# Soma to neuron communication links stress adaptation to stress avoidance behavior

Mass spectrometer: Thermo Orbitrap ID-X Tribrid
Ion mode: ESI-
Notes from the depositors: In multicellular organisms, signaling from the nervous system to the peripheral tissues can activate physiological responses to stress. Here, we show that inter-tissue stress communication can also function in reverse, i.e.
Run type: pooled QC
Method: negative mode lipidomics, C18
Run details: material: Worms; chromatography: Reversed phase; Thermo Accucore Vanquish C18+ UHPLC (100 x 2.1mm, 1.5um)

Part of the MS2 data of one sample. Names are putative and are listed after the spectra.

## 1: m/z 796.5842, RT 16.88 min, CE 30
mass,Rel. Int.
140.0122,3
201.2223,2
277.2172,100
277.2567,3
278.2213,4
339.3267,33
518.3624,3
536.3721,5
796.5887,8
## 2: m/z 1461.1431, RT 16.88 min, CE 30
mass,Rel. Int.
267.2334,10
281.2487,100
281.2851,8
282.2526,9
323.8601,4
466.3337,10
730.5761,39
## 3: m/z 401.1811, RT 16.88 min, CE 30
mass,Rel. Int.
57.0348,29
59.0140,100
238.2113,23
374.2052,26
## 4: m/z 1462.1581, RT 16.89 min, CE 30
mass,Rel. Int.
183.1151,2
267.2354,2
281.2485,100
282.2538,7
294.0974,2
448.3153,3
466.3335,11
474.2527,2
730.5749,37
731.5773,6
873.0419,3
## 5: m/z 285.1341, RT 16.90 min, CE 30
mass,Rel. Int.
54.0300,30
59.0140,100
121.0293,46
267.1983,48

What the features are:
1 (796.5842): Fragments: 536.3721 C27H55NO7P-, 339.3267 C22H43O2-, 277.2172 C18H29O2-. PE 18:3_22:0, C45H84NO8P, [M-H]-; phosphatidylethanolamine by its class-specific fragments.
2 (1461.1431): No annotation.
3 (401.1811): Assigned ions: 59.0140 C2H3O2-, 57.0348 C3H5O-. Composition C19H29O9-; not identified further.
4 (1462.1581): Composition C82H163N2O14P2-; not identified further. This ion alone may not settle the call.
5 (285.1341): Fragment formulas: 121.0293 C7H5O2-, 59.0140 C2H3O2-. Composition C14H21O6-; not identified further.
